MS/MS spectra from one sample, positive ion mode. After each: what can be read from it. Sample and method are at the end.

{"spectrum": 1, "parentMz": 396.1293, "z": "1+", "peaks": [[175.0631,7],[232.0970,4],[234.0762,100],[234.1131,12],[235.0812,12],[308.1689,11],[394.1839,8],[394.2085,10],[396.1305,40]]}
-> Likely formula C18H21NO9 ([M+H]+, ion C18H22NO9+). Retention time: 1.2 min.

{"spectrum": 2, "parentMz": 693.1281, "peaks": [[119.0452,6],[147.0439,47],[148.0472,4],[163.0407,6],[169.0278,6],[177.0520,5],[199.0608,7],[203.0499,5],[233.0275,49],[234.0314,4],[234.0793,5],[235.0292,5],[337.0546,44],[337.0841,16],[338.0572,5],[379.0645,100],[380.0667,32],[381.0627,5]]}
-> Unassigned. Retention time: 1.3 min.

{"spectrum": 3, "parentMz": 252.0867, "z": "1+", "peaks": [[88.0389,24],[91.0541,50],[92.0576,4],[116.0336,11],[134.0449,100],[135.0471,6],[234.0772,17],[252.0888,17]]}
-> [M+H]+ of Phenylacetylaspartic acid (C12H13NO5); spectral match. O=C(O)CC(NC(=O)Cc1ccccc1)C(=O)O. Retention time: 1.7 min.

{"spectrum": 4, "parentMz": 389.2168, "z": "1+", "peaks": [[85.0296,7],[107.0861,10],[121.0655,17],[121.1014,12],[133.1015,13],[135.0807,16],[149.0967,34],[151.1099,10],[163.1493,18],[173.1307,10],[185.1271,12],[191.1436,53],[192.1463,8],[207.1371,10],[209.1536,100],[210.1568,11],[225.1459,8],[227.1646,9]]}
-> Likely formula C19H32O8 ([M+H]+, ion C19H33O8+). Retention time: 2.0 min.

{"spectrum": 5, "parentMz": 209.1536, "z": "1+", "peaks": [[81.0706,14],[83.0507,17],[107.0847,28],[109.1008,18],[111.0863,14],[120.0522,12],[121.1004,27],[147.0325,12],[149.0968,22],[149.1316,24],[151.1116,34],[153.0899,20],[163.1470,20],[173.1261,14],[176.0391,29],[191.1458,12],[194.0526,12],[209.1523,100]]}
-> Ion formula C13H21O2+; adduct and structure open. Retention time: 2.0 min.
Chance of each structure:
  9-Epiblumenol B, CC1=CC(=O)CC(C)(C)C1(O)CCC(C)O as [M+H-H2O]+ (0.21)
  CC1=CC(=O)CC(C)(C)C1=CCC(C)O as [M+H]+ (0.03)
  CC1=CC(=O)CC(C)(C)C1C=CC(C)O as [M+H]+ (0.03)
  something else (0.73)

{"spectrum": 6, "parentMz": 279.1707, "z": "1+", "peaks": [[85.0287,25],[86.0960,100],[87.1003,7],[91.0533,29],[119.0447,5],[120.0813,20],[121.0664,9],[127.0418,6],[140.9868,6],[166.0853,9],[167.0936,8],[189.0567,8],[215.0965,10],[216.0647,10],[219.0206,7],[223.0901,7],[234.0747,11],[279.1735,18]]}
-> Likely formula C15H22N2O3 ([M+H]+, ion C15H23N2O3+). Retention time: 2.0 min.

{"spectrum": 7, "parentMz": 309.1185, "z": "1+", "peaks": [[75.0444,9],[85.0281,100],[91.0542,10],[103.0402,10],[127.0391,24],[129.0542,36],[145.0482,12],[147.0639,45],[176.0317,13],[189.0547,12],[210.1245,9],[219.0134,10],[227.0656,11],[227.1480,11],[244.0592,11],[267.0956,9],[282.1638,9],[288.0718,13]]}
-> Ion formula C12H21O9+; adduct and structure open. Retention time: 2.1 min.
Chance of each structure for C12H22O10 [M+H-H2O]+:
  Neohesperidose, CC1OC(OC2C(O)OC(CO)C(O)C2O)C(O)C(O)C1O (0.30)
  Robinose, CC1OC(OCC2OC(O)C(O)C(O)C2O)C(O)C(O)C1O (0.17)
  beta-Fucp-(1->3)-Glcp, CC1OC(OC2C(O)C(O)OC(CO)C2O)C(O)C(O)C1O (0.04)
  something else (0.49)

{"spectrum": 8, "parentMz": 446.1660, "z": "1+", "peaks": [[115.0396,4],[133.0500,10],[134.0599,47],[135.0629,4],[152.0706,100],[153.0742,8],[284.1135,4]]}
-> Likely formula C19H27NO11 ([M+H]+, ion C19H28NO11+). Retention time: 2.2 min.
Chance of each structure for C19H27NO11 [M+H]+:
  Lucuminamide, NC(=O)C(OC1OC(COC2OCC(O)C(O)C2O)C(O)C(O)C1O)c1ccccc1 (0.07)
  CNc1ccccc1C(=O)OC1OC(COC2OCC(O)C(O)C2O)C(O)C(O)C1O (in silico) (0.05)
  CNc1ccccc1C(=O)OC1OC(COC2OCC(O)(CO)C2O)C(O)C(O)C1O (in silico) (0.03)
  something else (0.85)

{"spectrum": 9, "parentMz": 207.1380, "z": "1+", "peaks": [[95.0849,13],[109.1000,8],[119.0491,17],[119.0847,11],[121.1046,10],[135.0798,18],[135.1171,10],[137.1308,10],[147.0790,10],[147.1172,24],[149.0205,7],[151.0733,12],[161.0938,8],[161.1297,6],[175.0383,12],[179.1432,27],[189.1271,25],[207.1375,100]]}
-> Ion formula C13H19O2+; adduct and structure open. Retention time: 2.2 min.

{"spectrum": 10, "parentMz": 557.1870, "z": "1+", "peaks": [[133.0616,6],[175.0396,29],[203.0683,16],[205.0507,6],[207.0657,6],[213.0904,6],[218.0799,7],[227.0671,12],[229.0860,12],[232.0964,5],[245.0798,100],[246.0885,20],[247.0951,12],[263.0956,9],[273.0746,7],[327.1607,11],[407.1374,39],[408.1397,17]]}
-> Likely formula C25H32O14 ([M+H]+, ion C25H33O14+). Retention time: 2.3 min.
Chance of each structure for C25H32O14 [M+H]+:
  CC1(C)Oc2ccc3ccc(=O)oc3c2C(OC2OCC(O)C(O)C2O)C1OC1OC(CO)C(O)C(O)C1O (in silico) (0.09)
  CC1(C)Oc2ccc3ccc(=O)oc3c2C(O)C1OC1OC(COC2OCC(O)(CO)C2O)C(O)C(O)C1O (0.07)
  CC(C)(OC1OC(COC2OCC(O)(CO)C2O)C(O)C(O)C1O)C1Oc2ccc3ccc(=O)oc3c2C1O (0.05)
  something else (0.79)

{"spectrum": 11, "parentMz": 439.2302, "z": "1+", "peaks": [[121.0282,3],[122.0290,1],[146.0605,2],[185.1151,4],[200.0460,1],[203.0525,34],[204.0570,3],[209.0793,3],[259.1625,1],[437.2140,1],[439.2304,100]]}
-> Likely formula C21H36O8 ([M+Na]+, ion C21H36NaO8+). Retention time: 2.4 min.

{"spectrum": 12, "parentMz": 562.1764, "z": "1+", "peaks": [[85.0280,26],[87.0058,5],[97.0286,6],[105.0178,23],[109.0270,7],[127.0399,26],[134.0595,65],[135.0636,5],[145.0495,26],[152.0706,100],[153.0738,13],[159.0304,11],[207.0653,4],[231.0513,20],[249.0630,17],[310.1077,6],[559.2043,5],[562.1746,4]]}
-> Likely formula C23H31NO15 ([M+H]+, ion C23H32NO15+). Retention time: 2.5 min.

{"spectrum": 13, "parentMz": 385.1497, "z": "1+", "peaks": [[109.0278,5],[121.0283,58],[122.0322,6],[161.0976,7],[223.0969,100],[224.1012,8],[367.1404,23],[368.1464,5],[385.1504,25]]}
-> Ion formula C18H25O9+; adduct and structure open. Retention time: 2.5 min.

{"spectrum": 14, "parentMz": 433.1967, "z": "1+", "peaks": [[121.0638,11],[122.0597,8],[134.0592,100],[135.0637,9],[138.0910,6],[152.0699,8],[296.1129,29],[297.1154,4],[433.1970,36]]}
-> Likely formula C22H28N2O7 ([M+H]+, ion C22H29N2O7+). Retention time: 2.5 min.
Chance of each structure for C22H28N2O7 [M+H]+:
  CNc1ccccc1C(=O)OCC1OC(Oc2ccc(CCN)cc2)C(O)C(O)C1O (in silico) (0.19)
  something else (0.81)

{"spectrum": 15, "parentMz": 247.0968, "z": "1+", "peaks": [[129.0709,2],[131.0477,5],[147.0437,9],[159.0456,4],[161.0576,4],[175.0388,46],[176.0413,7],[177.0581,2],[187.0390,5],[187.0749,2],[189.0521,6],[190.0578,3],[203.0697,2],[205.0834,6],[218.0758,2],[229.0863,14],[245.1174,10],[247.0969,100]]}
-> Ion formula C14H15O4+; adduct and structure open. This ion alone may not settle the call. Retention time: 2.6 min.

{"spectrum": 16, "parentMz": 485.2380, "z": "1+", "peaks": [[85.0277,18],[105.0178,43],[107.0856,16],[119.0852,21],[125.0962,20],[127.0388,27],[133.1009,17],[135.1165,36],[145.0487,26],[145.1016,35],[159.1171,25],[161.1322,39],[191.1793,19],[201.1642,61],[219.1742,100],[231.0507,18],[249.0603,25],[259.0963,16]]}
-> Ion formula C24H37O10+; adduct and structure open. Retention time: 2.7 min.

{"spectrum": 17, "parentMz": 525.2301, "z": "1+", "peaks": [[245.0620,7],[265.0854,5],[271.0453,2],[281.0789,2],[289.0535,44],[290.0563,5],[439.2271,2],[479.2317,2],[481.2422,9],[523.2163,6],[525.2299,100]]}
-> Likely formula C24H38O11 ([M+Na]+, ion C24H38NaO11+). Retention time: 2.7 min.

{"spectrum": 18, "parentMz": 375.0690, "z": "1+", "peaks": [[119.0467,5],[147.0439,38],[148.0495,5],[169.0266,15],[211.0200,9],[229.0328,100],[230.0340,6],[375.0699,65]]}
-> Likely formula C16H16O9 ([M+Na]+, ion C16H16NaO9+). Retention time: 2.9 min.
Chance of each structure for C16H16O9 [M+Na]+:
  COC(=O)CC(C(=O)O)C(OC(=O)C=Cc1ccc(O)cc1)C(=O)O (0.14)
  COC(=O)C(CC(=O)O)C(OC(=O)C=Cc1ccc(O)cc1)C(=O)O (in silico) (0.06)
  something else (0.80)

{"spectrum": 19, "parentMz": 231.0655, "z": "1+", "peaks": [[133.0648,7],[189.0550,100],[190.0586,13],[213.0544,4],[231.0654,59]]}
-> Ion formula C13H11O4+; adduct and structure open. Retention time: 2.9 min.

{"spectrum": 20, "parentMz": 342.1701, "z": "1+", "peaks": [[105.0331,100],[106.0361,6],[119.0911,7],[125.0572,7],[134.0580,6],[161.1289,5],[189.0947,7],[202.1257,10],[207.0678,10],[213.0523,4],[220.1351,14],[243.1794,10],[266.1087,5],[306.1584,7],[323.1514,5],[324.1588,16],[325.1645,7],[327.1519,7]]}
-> Ion formula C20H24NO4+; adduct and structure open. Retention time: 3.0 min.

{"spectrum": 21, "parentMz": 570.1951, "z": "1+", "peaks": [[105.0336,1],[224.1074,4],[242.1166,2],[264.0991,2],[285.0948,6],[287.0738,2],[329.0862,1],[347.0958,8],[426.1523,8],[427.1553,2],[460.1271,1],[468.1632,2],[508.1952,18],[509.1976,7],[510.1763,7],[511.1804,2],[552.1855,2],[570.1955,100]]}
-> Likely formula C27H33NO11 ([M+Na]+, ion C27H33NNaO11+). Retention time: 3.0 min.

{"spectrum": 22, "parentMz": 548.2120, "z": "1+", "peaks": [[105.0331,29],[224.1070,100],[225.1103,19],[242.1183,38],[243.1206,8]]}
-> Ion formula C27H34NO11+; adduct and structure open. This ion alone may not settle the call. Retention time: 3.1 min.

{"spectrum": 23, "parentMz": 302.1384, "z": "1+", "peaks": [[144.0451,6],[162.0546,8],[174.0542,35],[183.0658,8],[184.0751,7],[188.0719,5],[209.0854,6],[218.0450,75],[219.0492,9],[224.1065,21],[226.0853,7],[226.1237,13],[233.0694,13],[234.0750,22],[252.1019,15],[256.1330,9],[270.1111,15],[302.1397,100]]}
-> Likely formula C17H19NO4 ([M+H]+, ion C17H20NO4+). Retention time: 3.2 min.

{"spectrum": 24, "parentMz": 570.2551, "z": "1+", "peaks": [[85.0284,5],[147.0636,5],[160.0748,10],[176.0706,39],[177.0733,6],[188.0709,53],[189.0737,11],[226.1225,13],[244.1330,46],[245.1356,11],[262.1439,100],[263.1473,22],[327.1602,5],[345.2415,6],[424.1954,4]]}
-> Likely formula C27H39NO12 ([M+H]+, ion C27H40NO12+). Retention time: 3.3 min.

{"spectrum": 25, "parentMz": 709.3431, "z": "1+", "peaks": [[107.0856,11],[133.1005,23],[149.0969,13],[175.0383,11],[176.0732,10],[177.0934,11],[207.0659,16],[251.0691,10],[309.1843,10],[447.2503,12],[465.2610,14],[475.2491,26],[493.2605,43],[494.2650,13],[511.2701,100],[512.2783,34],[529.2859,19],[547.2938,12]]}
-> Ion formula C36H53O14+; adduct and structure open. Retention time: 3.3 min.

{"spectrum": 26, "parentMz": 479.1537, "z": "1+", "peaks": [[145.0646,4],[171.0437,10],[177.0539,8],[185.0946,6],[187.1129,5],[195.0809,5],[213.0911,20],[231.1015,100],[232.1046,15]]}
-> Ion formula C23H27O11+; adduct and structure open. Retention time: 3.5 min.

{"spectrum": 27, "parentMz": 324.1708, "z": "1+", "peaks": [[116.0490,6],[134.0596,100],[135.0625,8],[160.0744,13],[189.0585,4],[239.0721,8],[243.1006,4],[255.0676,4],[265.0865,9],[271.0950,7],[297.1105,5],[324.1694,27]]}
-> Likely formula C19H21N3O2 ([M+H]+, ion C19H22N3O2+). Retention time: 3.5 min.
Chance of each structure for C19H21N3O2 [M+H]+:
  CNc1ccccc1C(=O)N1CC2CC(C1)c1cccc(=O)n1C2 (in silico) (0.14)
  something else (0.86)

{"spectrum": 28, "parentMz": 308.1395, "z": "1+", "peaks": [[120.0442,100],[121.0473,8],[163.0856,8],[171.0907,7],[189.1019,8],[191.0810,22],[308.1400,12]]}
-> Likely formula C18H17N3O2 ([M+H]+, ion C18H18N3O2+). Retention time: 3.7 min.

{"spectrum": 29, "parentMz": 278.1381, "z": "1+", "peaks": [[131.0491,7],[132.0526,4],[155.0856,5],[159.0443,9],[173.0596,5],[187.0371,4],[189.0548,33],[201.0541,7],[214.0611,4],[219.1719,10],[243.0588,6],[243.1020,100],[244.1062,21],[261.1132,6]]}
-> Likely formula C15H16O4 ([M+NH4]+, ion C15H20NO4+). Retention time: 3.9 min.

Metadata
Sample origin: Citrus sinensis
Acquired on: maXis 4G
Preparation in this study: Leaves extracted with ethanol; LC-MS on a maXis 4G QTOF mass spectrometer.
Method: maXis 4G LC-MS
Extract: ethanol
Material: leaf
Study: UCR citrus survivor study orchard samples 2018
